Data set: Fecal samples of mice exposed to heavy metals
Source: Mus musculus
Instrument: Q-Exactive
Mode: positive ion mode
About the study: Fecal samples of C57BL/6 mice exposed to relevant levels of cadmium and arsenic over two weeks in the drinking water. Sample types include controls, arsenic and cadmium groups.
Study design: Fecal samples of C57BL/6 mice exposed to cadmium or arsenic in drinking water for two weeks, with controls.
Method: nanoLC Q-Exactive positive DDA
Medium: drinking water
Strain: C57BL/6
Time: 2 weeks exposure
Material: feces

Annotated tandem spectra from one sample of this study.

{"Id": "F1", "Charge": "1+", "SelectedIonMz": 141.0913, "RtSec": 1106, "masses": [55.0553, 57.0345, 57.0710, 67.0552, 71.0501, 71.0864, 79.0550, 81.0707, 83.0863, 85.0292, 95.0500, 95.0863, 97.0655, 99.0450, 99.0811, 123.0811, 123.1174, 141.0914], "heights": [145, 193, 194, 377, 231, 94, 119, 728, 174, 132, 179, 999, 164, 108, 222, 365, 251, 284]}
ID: Likely formula C8H12O2 ([M+H]+, ion C8H13O2+). Estimated probability 0.82.
Peaks: 141.0914: C8H13O2+ precursor; 123.0811: C8H11O+ (loss of H2O); 99.0811: C6H11O+ (loss of C2H2O); 99.0450: C5H7O2+ (loss of C3H6); 97.0655: C6H9O+ (loss of C2H4O); 95.0863: C7H11+ (loss of CH2O2); 95.0500: C6H7O+ (loss of C2H6O); 85.0292: C4H5O2+ (loss of C4H8); 83.0863: C6H11+ (loss of C2H2O2); 81.0707: C6H9+ (loss of C2H4O2); 79.0550: C6H7+ (loss of C2H6O2); 71.0864: C5H11+ (loss of C3H2O2); 71.0501: C4H7O+ (loss of C4H6O); 67.0552: C5H7+ (loss of C3H6O2); 57.0710: C4H9+ (loss of C4H4O2); 57.0345: C3H5O+ (loss of C5H8O); 55.0553: C4H7+ (loss of C4H6O2)

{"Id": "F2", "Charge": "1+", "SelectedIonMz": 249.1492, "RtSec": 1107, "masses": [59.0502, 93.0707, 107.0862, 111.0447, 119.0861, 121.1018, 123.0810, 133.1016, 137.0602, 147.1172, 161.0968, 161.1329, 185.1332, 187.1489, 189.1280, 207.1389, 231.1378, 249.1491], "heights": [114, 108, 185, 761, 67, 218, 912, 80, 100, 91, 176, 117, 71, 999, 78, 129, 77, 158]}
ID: Composition C15H21O3+; not identified further. Estimated probability 1.00.
Peaks: 249.1491: C15H21O3+ precursor; 207.1389: C13H19O2+ (loss of C2H2O); 189.1280: C13H17O+ (loss of C2H4O2); 187.1489: C14H19+ (loss of CH2O3); 185.1332: C14H17+ (loss of CH2O2 + H2O); 161.1329: C12H17+ (loss of C3H4O3); 161.0968: C11H13O+ (loss of C4H8O2); 147.1172: C11H15+; 137.0602: C8H9O2+; 133.1016: C10H13+; 123.0810: C8H11O+; 121.1018: C9H13+; 119.0861: C9H11+; 111.0447: C6H7O2+; 107.0862: C8H11+; 93.0707: C7H9+; 59.0502: C3H7O+

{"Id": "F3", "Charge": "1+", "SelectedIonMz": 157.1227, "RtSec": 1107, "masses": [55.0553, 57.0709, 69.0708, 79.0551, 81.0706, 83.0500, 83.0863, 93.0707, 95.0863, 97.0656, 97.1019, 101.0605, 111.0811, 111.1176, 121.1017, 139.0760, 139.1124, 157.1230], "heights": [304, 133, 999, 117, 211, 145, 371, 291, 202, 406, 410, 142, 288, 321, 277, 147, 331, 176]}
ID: Likely formula C9H16O2 ([M+H]+, ion C9H17O2+). Estimated probability 0.95.
Structure candidates for C9H16O2 [M+H]+, most likely first: 4% Hept-trans-2-en-1-yl acetate, CCCCC=CCOC(C)=O; 4% hex-2-en-1-yl propanoate, CCCC=CCOC(=O)CC; 4% Delta-nonalactone, CCCCC1CCCC(=O)O1; 3% Allyl hexanoate, C=CCOC(=O)CCCCC; 85% not listed
Peaks: 157.1230: C9H17O2+ precursor; 139.1124: C9H15O+ (loss of H2O); 121.1017: C9H13+ (loss of 2 H2O); 111.1176: C8H15+ (loss of CH2O2); 111.0811: C7H11O+ (loss of C2H6O); 101.0605: C5H9O2+ (loss of C4H8); 97.1019: C7H13+ (loss of C2H4O2); 97.0656: C6H9O+ (loss of C3H8O); 95.0863: C7H11+ (loss of C2H6O2); 93.0707: C7H9+ (loss of C2H8O2); 83.0863: C6H11+ (loss of C3H6O2); 83.0500: C5H7O+ (loss of C4H10O); 81.0706: C6H9+ (loss of C3H8O2); 79.0551: C6H7+ (loss of C3H10O2); 69.0708: C5H9+ (loss of C4H8O2); 57.0709: C4H9+; 55.0553: C4H7+

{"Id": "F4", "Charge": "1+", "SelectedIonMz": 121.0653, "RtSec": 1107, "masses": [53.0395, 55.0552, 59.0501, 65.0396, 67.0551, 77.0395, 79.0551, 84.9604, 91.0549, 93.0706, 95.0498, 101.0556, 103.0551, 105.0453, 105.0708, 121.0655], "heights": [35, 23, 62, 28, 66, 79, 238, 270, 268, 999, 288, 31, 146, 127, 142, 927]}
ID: Composition C8H9O+; not identified further. Estimated probability 1.00.
Peaks: 121.0655: C8H9O+ precursor; 103.0551: C8H7+ (loss of H2O); 95.0498: C6H7O+ (loss of C2H2); 93.0706: C7H9+ (loss of CO); 91.0549: C7H7+ (loss of CH2O); 79.0551: C6H7+ (loss of C2H2O); 77.0395: C6H5+ (loss of C2H4O); 67.0551: C5H7+ (loss of C3H2O)

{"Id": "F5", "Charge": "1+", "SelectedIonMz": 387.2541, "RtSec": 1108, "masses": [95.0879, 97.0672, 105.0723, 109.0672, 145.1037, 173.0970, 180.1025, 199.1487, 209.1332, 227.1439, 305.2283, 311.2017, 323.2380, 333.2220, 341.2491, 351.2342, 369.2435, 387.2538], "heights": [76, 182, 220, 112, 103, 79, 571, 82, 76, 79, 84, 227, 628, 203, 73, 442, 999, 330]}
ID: Likely formula C24H34O4 ([M+H]+, ion C24H35O4+). Estimated probability 0.92.
Structure candidates for C24H34O4 [M+H]+, most likely first: 29% 3,12-Dioxochol-4-en-24-oic Acid, CC(CCC(=O)O)C1CCC2C3CCC4=CC(=O)CCC4(C)C3CC(=O)C12C; 3% CC12CCC(=O)C=C1CCC1C2CCC2(C)C1C1CCC1C2(O)CCC(=O)O; 68% not listed
Peaks: 387.2538: C24H35O4+ precursor; 369.2435: C24H33O3+ (loss of H2O); 351.2342: C24H31O2+ (loss of 2 H2O); 341.2491: C23H33O2+ (loss of CH2O2); 333.2220: C24H29O+ (loss of 3 H2O); 323.2380: C23H31O+ (loss of CH2O2 + H2O); 311.2017: C21H27O2+ (loss of C3H8O2); 305.2283: C23H29+ (loss of CH6O4); 227.1439: C16H19O+; 209.1332: C16H17+; 199.1487: C15H19+; 173.0970: C12H13O+

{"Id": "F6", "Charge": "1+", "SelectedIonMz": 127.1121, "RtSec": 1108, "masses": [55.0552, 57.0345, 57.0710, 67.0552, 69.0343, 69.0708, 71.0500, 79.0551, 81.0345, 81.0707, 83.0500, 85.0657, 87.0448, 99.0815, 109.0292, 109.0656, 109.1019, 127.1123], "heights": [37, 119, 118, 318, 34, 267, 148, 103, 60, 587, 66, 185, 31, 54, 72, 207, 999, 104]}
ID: Composition C8H15O+; not identified further. Estimated probability 1.00.
Peaks: 127.1123: C8H15O+ precursor; 109.1019: C8H13+ (loss of H2O); 99.0815: C6H11O+ (loss of C2H4); 85.0657: C5H9O+ (loss of C3H6); 83.0500: C5H7O+ (loss of C3H8); 81.0707: C6H9+ (loss of C2H6O); 79.0551: C6H7+ (loss of C2H8O); 71.0500: C4H7O+ (loss of C4H8); 69.0708: C5H9+ (loss of C3H6O); 67.0552: C5H7+ (loss of C3H8O); 57.0710: C4H9+ (loss of C4H6O); 57.0345: C3H5O+ (loss of C5H10)

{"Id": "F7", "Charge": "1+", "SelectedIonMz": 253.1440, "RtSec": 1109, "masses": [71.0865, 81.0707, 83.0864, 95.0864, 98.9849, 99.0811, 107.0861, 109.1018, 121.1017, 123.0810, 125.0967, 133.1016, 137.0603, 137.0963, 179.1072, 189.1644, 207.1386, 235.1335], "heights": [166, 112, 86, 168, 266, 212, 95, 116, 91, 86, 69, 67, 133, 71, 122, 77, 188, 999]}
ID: Likely formula C14H20O4 ([M+H]+, ion C14H21O4+). Estimated probability 0.90.
Peaks: 235.1335: C14H19O3+ (loss of H2O); 207.1386: C13H19O2+ (loss of CH2O2); 179.1072: C11H15O2+ (loss of C3H6O2); 137.0963: C9H13O+; 137.0603: C8H9O2+; 133.1016: C10H13+; 125.0967: C8H13O+; 123.0810: C8H11O+; 121.1017: C9H13+; 109.1018: C8H13+; 107.0861: C8H11+; 99.0811: C6H11O+; 95.0864: C7H11+; 83.0864: C6H11+; 81.0707: C6H9+; 71.0865: C5H11+

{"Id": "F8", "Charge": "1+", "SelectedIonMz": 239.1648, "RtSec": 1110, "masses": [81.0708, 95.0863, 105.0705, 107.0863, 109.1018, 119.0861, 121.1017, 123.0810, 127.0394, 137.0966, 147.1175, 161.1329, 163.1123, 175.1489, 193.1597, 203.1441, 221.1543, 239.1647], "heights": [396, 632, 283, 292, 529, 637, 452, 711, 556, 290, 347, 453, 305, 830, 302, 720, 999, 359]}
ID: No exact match. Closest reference: 5-hydroxyculmorin, CC1(C)C(O)CCC2(C)C3C(O)CC2(C)C(O)C31 ([M+H-H2O]+ 237.1849), shifted by +1.9793 (+O -CH2). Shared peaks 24, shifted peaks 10. That gives C14H23O3+. The link is tentative.
Peaks: 239.1647: C14H23O3+ precursor; 221.1543: C14H21O2+ (loss of H2O); 203.1441: C14H19O+ (loss of 2 H2O); 193.1597: C13H21O+ (loss of CH2O2); 175.1489: C13H19+ (loss of CH2O2 + H2O); 163.1123: C11H15O+ (loss of C3H8O2); 161.1329: C12H17+ (loss of C2H6O3); 147.1175: C11H15+ (loss of C3H8O3); 137.0966: C9H13O+; 123.0810: C8H11O+; 121.1017: C9H13+; 119.0861: C9H11+; 109.1018: C8H13+; 107.0863: C8H11+; 105.0705: C8H9+; 95.0863: C7H11+; 81.0708: C6H9+

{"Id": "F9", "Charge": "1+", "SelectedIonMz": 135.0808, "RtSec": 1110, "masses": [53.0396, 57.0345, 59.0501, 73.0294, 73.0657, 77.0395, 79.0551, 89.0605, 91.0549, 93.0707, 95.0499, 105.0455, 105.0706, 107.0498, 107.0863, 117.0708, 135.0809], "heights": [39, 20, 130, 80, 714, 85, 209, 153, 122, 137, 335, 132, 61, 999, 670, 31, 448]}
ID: Composition C9H11O+; not identified further. Estimated probability 1.00.
Peaks: 135.0809: C9H11O+ precursor; 107.0863: C8H11+ (loss of CO); 107.0498: C7H7O+ (loss of C2H4); 105.0706: C8H9+ (loss of CH2O); 95.0499: C6H7O+ (loss of C3H4); 93.0707: C7H9+ (loss of C2H2O); 91.0549: C7H7+ (loss of C2H4O); 79.0551: C6H7+ (loss of C3H4O); 77.0395: C6H5+ (loss of C3H6O); 59.0501: C3H7O+ (loss of C6H4)

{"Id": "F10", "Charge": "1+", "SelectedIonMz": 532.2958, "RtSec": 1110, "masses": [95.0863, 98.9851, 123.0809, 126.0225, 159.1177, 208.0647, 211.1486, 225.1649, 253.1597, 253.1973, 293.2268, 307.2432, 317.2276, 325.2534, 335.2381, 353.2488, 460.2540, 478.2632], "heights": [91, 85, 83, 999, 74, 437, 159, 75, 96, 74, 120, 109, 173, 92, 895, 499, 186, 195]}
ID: Likely formula C26H45NO8S ([M+H]+, ion C26H46NO8S+). Class: Steroids and steroid derivatives. Estimated probability 0.96.
Structure candidates for C26H45NO8S [M+H]+, most likely first: 4% CC(CCC(=O)NCCS(=O)(=O)O)C1CCC2(O)C3C(O)CC4CC(O)CC(O)C4(C)C3CCC12C; 3% CC(CCC(=O)NCCS(=O)(=O)O)C1CCC2C3C(O)C(O)C4CC(O)CCC4(C)C3CC(O)C12C (in silico); 3% CC(CCC(=O)NCCS(=O)(=O)O)C1C(O)CC2C3C(O)C(O)C4CC(O)CCC4(C)C3CCC21C (in silico); 90% not listed
Peaks: 478.2632: C26H40NO5S+ (loss of 3 H2O); 460.2540: C26H38NO4S+ (loss of H8O4); 353.2488: C24H33O2+; 335.2381: C24H31O+; 325.2534: C23H33O+; 317.2276: C24H29+; 307.2432: C23H31+; 253.1973: C19H25+; 253.1597: C18H21O+; 225.1649: C17H21+; 211.1486: C16H19+; 208.0647: C7H14NO4S+; 159.1177: C12H15+; 126.0225: C2H8NO3S+; 123.0809: C8H11O+; 95.0863: C7H11+

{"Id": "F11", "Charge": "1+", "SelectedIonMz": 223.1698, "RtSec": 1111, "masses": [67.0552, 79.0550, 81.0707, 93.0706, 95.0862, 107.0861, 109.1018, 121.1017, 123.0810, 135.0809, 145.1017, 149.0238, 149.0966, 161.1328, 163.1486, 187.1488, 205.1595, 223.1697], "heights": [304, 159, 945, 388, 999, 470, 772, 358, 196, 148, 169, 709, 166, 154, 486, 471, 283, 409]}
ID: Composition C14H23O2+; not identified further. Estimated probability 1.00.
Peaks: 223.1697: C14H23O2+ precursor; 205.1595: C14H21O+ (loss of H2O); 187.1488: C14H19+ (loss of 2 H2O); 163.1486: C12H19+ (loss of C2H4O2); 161.1328: C12H17+ (loss of C2H6O2); 149.0966: C10H13O+ (loss of C4H10O); 145.1017: C11H13+ (loss of C3H10O2); 135.0809: C9H11O+ (loss of C5H12O); 123.0810: C8H11O+; 121.1017: C9H13+; 109.1018: C8H13+; 107.0861: C8H11+; 95.0862: C7H11+; 93.0706: C7H9+; 81.0707: C6H9+; 79.0550: C6H7+; 67.0552: C5H7+

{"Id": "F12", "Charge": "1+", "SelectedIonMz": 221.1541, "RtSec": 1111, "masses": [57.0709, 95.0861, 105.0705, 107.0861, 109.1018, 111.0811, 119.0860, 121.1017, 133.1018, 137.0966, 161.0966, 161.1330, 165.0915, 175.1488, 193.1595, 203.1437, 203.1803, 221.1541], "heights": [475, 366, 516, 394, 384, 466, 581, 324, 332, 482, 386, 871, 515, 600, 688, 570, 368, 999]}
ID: Composition C14H21O2+; not identified further. Estimated probability 1.00.
Peaks: 221.1541: C14H21O2+ precursor; 203.1437: C14H19O+ (loss of H2O); 193.1595: C13H21O+ (loss of CO); 175.1488: C13H19+ (loss of CH2O2); 165.0915: C10H13O2+ (loss of C4H8); 161.1330: C12H17+ (loss of C2H4O2); 161.0966: C11H13O+ (loss of C3H8O); 137.0966: C9H13O+ (loss of C5H8O); 133.1018: C10H13+ (loss of C4H8O2); 121.1017: C9H13+; 119.0860: C9H11+; 111.0811: C7H11O+; 109.1018: C8H13+; 107.0861: C8H11+; 105.0705: C8H9+; 95.0861: C7H11+; 57.0709: C4H9+

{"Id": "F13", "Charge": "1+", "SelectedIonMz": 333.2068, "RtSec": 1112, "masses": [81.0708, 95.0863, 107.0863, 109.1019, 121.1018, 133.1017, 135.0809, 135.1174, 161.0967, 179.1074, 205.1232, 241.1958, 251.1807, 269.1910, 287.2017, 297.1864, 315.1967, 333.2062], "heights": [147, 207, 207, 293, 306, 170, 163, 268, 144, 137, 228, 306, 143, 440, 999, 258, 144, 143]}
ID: Likely formula C20H28O4 ([M+H]+, ion C20H29O4+). Estimated probability 0.93.
Peaks: 333.2062: C20H29O4+ precursor; 315.1967: C20H27O3+ (loss of H2O); 297.1864: C20H25O2+ (loss of 2 H2O); 287.2017: C19H27O2+ (loss of CH2O2); 269.1910: C19H25O+ (loss of CH2O2 + H2O); 251.1807: C19H23+ (loss of CH6O4); 241.1958: C18H25+ (loss of C2H4O4); 205.1232: C13H17O2+; 179.1074: C11H15O2+; 161.0967: C11H13O+; 135.1174: C10H15+; 135.0809: C9H11O+; 133.1017: C10H13+; 121.1018: C9H13+; 109.1019: C8H13+; 107.0863: C8H11+; 95.0863: C7H11+; 81.0708: C6H9+

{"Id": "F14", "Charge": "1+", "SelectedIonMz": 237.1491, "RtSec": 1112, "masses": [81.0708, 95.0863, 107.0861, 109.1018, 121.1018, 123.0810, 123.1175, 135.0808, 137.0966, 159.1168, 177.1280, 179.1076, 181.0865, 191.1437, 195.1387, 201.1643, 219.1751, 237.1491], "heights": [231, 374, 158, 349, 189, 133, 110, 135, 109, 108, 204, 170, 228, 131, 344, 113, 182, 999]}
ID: Composition C14H21O3+; not identified further. Estimated probability 0.99.
Peaks: 237.1491: C14H21O3+ precursor; 195.1387: C12H19O2+ (loss of C2H2O); 191.1437: C13H19O+ (loss of CH2O2); 181.0865: C10H13O3+ (loss of C4H8); 179.1076: C11H15O2+ (loss of C3H6O); 177.1280: C12H17O+ (loss of C2H4O2); 159.1168: C12H15+ (loss of C2H6O3); 137.0966: C9H13O+; 135.0808: C9H11O+; 123.1175: C9H15+; 123.0810: C8H11O+; 121.1018: C9H13+; 109.1018: C8H13+; 107.0861: C8H11+; 95.0863: C7H11+; 81.0708: C6H9+

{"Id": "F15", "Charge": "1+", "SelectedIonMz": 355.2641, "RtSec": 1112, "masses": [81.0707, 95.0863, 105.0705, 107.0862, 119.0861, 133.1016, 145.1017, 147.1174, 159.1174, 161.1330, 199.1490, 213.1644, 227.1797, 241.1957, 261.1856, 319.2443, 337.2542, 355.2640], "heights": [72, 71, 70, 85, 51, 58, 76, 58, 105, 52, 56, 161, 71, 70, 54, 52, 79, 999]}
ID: Composition C24H35O2+; not identified further. Class: Steroids and steroid derivatives. May be an in-source fragment. Estimated probability 1.00.
Peaks: 355.2640: C24H35O2+ precursor; 337.2542: C24H33O+ (loss of H2O); 319.2443: C24H31+ (loss of 2 H2O); 261.1856: C17H25O2+ (loss of C7H10); 241.1957: C18H25+; 227.1797: C17H23+; 213.1644: C16H21+; 199.1490: C15H19+; 161.1330: C12H17+; 159.1174: C12H15+; 147.1174: C11H15+; 145.1017: C11H13+; 133.1016: C10H13+; 119.0861: C9H11+; 107.0862: C8H11+; 105.0705: C8H9+; 95.0863: C7H11+; 81.0707: C6H9+

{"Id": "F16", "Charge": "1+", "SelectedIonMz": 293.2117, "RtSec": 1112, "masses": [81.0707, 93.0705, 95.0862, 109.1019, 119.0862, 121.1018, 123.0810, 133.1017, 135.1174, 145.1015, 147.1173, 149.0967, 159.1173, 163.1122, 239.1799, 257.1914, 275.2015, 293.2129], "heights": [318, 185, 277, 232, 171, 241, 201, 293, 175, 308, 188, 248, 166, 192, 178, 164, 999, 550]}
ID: Composition C18H29O3+; not identified further. May be an in-source fragment. Estimated probability 1.00.
Peaks: 293.2129: C18H29O3+ precursor; 275.2015: C18H27O2+ (loss of H2O); 257.1914: C18H25O+ (loss of 2 H2O); 239.1799: C18H23+ (loss of 3 H2O); 163.1122: C11H15O+; 159.1173: C12H15+; 149.0967: C10H13O+; 147.1173: C11H15+; 145.1015: C11H13+; 135.1174: C10H15+; 133.1017: C10H13+; 123.0810: C8H11O+; 121.1018: C9H13+; 119.0862: C9H11+; 109.1019: C8H13+; 95.0862: C7H11+; 93.0705: C7H9+; 81.0707: C6H9+

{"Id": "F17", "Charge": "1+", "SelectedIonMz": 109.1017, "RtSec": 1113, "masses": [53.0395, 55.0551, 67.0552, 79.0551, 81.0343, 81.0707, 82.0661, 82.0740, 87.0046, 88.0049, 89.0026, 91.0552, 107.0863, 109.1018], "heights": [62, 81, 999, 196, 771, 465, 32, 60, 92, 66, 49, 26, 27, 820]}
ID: Composition C8H13+; not identified further. Estimated probability 0.97.
Peaks: 109.1018: C8H13+ precursor; 81.0707: C6H9+ (loss of C2H4); 79.0551: C6H7+ (loss of C2H6); 67.0552: C5H7+ (loss of C3H6); 55.0551: C4H7+ (loss of C4H6); 53.0395: C4H5+ (loss of C4H8)

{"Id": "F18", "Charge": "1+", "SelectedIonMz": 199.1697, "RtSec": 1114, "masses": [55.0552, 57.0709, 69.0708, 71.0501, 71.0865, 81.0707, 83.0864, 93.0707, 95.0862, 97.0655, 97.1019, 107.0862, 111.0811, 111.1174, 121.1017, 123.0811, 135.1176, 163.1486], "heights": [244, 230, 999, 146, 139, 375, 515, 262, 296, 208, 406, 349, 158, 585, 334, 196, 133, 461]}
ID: Likely formula C12H22O2 ([M+H]+, ion C12H23O2+). Estimated probability 0.96.
Structure candidates for C12H22O2 [M+H]+, most likely first: 6% 5-Dodecanolide, CCCCCCCC1CCCC(=O)O1; 4% oct-7-enyl 2-methylpropanoate, C=CCCCCCCOC(=O)C(C)C; 90% not listed
Peaks: 163.1486: C12H19+ (loss of 2 H2O); 135.1176: C10H15+ (loss of C2H8O2); 121.1017: C9H13+ (loss of C3H10O2); 111.1174: C8H15+ (loss of C4H8O2); 111.0811: C7H11O+ (loss of C5H12O); 107.0862: C8H11+ (loss of C4H12O2); 97.1019: C7H13+; 97.0655: C6H9O+; 95.0862: C7H11+; 93.0707: C7H9+; 83.0864: C6H11+; 81.0707: C6H9+; 71.0865: C5H11+; 71.0501: C4H7O+; 69.0708: C5H9+; 57.0709: C4H9+; 55.0552: C4H7+

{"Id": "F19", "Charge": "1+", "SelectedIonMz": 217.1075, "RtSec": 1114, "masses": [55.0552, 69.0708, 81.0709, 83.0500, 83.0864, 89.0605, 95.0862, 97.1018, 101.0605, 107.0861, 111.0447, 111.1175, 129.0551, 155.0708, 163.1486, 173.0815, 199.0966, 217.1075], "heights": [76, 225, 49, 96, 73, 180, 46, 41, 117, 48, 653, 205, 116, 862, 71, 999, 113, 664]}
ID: Ion formula probably C10H17O5+. Estimated probability 0.82.
Peaks: 217.1075: C10H17O5+ precursor; 199.0966: C10H15O4+ (loss of H2O); 173.0815: C8H13O4+ (loss of C2H4O); 155.0708: C8H11O3+ (loss of C2H6O2); 129.0551: C6H9O3+ (loss of C4H8O2); 111.1175: C8H15+; 111.0447: C6H7O2+; 107.0861: C8H11+; 101.0605: C5H9O2+; 97.1018: C7H13+; 95.0862: C7H11+; 89.0605: C4H9O2+; 83.0864: C6H11+; 83.0500: C5H7O+; 81.0709: C6H9+; 69.0708: C5H9+; 55.0552: C4H7+

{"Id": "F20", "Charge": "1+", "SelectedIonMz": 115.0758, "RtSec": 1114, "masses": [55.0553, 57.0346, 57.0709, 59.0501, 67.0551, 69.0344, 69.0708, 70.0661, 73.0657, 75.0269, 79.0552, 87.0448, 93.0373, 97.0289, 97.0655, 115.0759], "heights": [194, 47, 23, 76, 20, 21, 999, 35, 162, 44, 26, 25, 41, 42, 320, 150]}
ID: Likely formula C6H10O2 ([M+H]+, ion C6H11O2+). Estimated probability 0.99.
Peaks: 115.0759: C6H11O2+ precursor; 97.0655: C6H9O+ (loss of H2O); 73.0657: C4H9O+ (loss of C2H2O); 69.0708: C5H9+ (loss of CH2O2); 59.0501: C3H7O+ (loss of C3H4O); 57.0346: C3H5O+ (loss of C3H6O); 55.0553: C4H7+ (loss of C2H4O2)

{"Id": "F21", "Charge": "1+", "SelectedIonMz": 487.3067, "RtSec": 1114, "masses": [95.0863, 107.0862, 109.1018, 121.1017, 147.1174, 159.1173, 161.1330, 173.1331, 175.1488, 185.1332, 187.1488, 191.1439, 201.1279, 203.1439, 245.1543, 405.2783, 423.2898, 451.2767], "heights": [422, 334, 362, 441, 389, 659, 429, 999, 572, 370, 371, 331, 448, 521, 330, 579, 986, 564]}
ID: Composition C29H43O6+; not identified further. Estimated probability 0.99.
Peaks: 245.1543: C16H21O2+; 203.1439: C14H19O+; 201.1279: C14H17O+; 191.1439: C13H19O+; 187.1488: C14H19+; 185.1332: C14H17+; 175.1488: C13H19+; 173.1331: C13H17+; 161.1330: C12H17+; 159.1173: C12H15+; 147.1174: C11H15+; 121.1017: C9H13+; 109.1018: C8H13+; 107.0862: C8H11+; 95.0863: C7H11+

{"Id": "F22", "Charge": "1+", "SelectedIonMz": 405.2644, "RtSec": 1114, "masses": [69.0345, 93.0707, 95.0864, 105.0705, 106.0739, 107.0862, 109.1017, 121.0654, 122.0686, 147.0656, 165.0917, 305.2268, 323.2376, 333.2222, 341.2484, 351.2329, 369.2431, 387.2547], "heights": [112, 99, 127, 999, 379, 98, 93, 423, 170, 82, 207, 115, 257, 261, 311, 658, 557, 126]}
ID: Composition C24H37O5+; not identified further. Estimated probability 1.00.
Peaks: 387.2547: C24H35O4+ (loss of H2O); 369.2431: C24H33O3+ (loss of 2 H2O); 351.2329: C24H31O2+ (loss of 3 H2O); 341.2484: C23H33O2+ (loss of CH2O2 + H2O); 333.2222: C24H29O+ (loss of H8O4); 323.2376: C23H31O+ (loss of CH6O4); 305.2268: C23H29+; 165.0917: C10H13O2+; 147.0656: C6H11O4+; 121.0654: C8H9O+; 109.1017: C8H13+; 107.0862: C8H11+; 105.0705: C8H9+; 95.0864: C7H11+; 93.0707: C7H9+; 69.0345: C4H5O+

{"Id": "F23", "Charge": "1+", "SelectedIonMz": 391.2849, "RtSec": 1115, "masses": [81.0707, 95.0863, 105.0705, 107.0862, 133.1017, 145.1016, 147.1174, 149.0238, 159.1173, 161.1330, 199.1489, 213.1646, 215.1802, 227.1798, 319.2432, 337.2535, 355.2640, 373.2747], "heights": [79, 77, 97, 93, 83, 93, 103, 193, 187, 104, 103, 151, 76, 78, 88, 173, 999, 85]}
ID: Likely formula C24H38O4 ([M+H]+, ion C24H39O4+). Estimated probability 0.79.
Structure candidates for C24H38O4 [M+H]+, most likely first: 9% CC(CCC(=O)O)C1CCC2C3CC(=O)C4CC(O)CCC4(C)C3CCC12C; 5% 3beta,7beta-Dihydroxychol-5-en-24-oic Acid, CC(CCC(=O)O)C1CCC2C3C(O)C=C4CC(O)CCC4(C)C3CCC12C; 86% not listed
Peaks: 373.2747: C24H37O3+ (loss of H2O); 355.2640: C24H35O2+ (loss of 2 H2O); 337.2535: C24H33O+ (loss of 3 H2O); 319.2432: C24H31+ (loss of H8O4); 227.1798: C17H23+; 215.1802: C16H23+; 213.1646: C16H21+; 199.1489: C15H19+; 161.1330: C12H17+; 159.1173: C12H15+; 149.0238: C8H5O3+; 147.1174: C11H15+; 145.1016: C11H13+; 133.1017: C10H13+; 107.0862: C8H11+; 105.0705: C8H9+; 95.0863: C7H11+; 81.0707: C6H9+

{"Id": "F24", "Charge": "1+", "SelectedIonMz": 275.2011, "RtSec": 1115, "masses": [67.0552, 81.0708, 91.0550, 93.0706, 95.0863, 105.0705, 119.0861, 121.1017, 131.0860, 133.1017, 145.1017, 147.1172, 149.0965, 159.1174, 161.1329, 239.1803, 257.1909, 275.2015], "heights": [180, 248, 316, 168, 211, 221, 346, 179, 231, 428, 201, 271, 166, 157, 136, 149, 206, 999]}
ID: Composition C18H27O2+; not identified further. Estimated probability 1.00.
Peaks: 275.2015: C18H27O2+ precursor; 257.1909: C18H25O+ (loss of H2O); 239.1803: C18H23+ (loss of 2 H2O); 161.1329: C12H17+; 159.1174: C12H15+; 149.0965: C10H13O+; 147.1172: C11H15+; 145.1017: C11H13+; 133.1017: C10H13+; 131.0860: C10H11+; 121.1017: C9H13+; 119.0861: C9H11+; 105.0705: C8H9+; 95.0863: C7H11+; 93.0706: C7H9+; 91.0550: C7H7+; 81.0708: C6H9+; 67.0552: C5H7+

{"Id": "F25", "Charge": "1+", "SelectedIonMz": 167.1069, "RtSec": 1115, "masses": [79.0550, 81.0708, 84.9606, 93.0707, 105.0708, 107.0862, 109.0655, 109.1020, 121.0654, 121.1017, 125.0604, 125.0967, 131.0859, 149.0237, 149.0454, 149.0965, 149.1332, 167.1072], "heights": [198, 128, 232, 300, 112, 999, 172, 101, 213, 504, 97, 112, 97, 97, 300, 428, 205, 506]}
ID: Composition C10H15O2+; not identified further. Estimated probability 1.00.
Peaks: 167.1072: C10H15O2+ precursor; 149.0965: C10H13O+ (loss of H2O); 131.0859: C10H11+ (loss of 2 H2O); 125.0967: C8H13O+ (loss of C2H2O); 125.0604: C7H9O2+ (loss of C3H6); 121.1017: C9H13+ (loss of CH2O2); 121.0654: C8H9O+ (loss of C2H6O); 109.1020: C8H13+ (loss of C2H2O2); 109.0655: C7H9O+ (loss of C3H6O); 107.0862: C8H11+ (loss of C2H4O2); 105.0708: C8H9+ (loss of C2H6O2); 93.0707: C7H9+ (loss of C3H6O2); 81.0708: C6H9+ (loss of C4H6O2); 79.0550: C6H7+ (loss of C4H8O2)

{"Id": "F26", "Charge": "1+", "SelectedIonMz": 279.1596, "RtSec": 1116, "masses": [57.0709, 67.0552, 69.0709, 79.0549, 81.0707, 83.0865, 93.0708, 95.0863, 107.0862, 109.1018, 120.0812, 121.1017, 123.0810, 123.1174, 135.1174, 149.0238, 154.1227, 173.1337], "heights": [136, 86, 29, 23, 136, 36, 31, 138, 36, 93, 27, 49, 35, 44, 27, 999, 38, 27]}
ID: Level 3: C16H22O4 | [M+H]+ | Dibutyl phthalate or isomer | CCCCOC(=O)c1ccccc1C(=O)OCCCC.
Peaks: 149.0238: C8H5O3+; 135.1174: C10H15+; 123.1174: C9H15+; 123.0810: C8H11O+; 121.1017: C9H13+; 109.1018: C8H13+; 95.0863: C7H11+; 93.0708: C7H9+; 81.0707: C6H9+; 69.0709: C5H9+; 67.0552: C5H7+

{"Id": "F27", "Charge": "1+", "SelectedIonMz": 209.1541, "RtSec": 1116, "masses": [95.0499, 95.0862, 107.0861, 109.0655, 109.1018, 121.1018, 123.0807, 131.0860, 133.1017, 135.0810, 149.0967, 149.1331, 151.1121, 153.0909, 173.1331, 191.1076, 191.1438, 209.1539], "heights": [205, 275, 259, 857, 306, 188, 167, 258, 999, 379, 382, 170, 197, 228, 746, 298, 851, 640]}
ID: Composition C13H21O2+; not identified further. Estimated probability 1.00.
Peaks: 209.1539: C13H21O2+ precursor; 191.1438: C13H19O+ (loss of H2O); 173.1331: C13H17+ (loss of 2 H2O); 153.0909: C9H13O2+ (loss of C4H8); 151.1121: C10H15O+ (loss of C3H6O); 149.1331: C11H17+ (loss of C2H4O2); 149.0967: C10H13O+ (loss of C3H8O); 135.0810: C9H11O+ (loss of C4H10O); 133.1017: C10H13+ (loss of C3H8O2); 131.0860: C10H11+ (loss of C3H10O2); 123.0807: C8H11O+ (loss of C5H10O); 121.1018: C9H13+ (loss of C4H8O2); 109.1018: C8H13+; 109.0655: C7H9O+; 107.0861: C8H11+; 95.0862: C7H11+; 95.0499: C6H7O+

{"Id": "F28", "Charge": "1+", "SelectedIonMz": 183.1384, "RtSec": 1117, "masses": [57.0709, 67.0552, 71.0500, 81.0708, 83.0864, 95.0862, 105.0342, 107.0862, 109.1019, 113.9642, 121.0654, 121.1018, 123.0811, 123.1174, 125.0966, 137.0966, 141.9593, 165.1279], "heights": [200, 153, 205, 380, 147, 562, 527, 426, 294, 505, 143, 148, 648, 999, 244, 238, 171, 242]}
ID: Likely formula C11H18O2 ([M+H]+, ion C11H19O2+). Estimated probability 0.95.
Peaks: 165.1279: C11H17O+ (loss of H2O); 137.0966: C9H13O+ (loss of C2H6O); 125.0966: C8H13O+ (loss of C3H6O); 123.1174: C9H15+ (loss of C2H4O2); 123.0811: C8H11O+ (loss of C3H8O); 121.1018: C9H13+ (loss of C2H6O2); 121.0654: C8H9O+ (loss of C3H10O); 109.1019: C8H13+ (loss of C3H6O2); 107.0862: C8H11+ (loss of C3H8O2); 95.0862: C7H11+ (loss of C4H8O2); 83.0864: C6H11+; 81.0708: C6H9+; 71.0500: C4H7O+; 67.0552: C5H7+; 57.0709: C4H9+

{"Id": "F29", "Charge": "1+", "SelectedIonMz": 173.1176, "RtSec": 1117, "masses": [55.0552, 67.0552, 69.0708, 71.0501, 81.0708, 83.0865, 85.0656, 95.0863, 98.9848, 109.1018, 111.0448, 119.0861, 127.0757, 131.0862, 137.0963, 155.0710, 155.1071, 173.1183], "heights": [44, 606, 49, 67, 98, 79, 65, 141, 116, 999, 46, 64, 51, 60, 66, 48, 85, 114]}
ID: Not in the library, but it fragments like FA 9:2 offset by +18.0106 = +H2O. (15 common, 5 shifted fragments) That gives C9H17O3+. Reads as water added: a hydrated form, or a less dehydrated ion of the same compound. Treat the relationship as a lead only.
Peaks: 173.1183: C9H17O3+ precursor; 155.1071: C9H15O2+ (loss of H2O); 137.0963: C9H13O+ (loss of 2 H2O); 127.0757: C7H11O2+ (loss of C2H6O); 119.0861: C9H11+ (loss of 3 H2O); 109.1018: C8H13+ (loss of CH2O2 + H2O); 95.0863: C7H11+ (loss of C2H6O3); 85.0656: C5H9O+ (loss of C4H8O2); 83.0865: C6H11+ (loss of C3H6O3); 81.0708: C6H9+ (loss of C3H8O3); 71.0501: C4H7O+; 69.0708: C5H9+; 67.0552: C5H7+; 55.0552: C4H7+
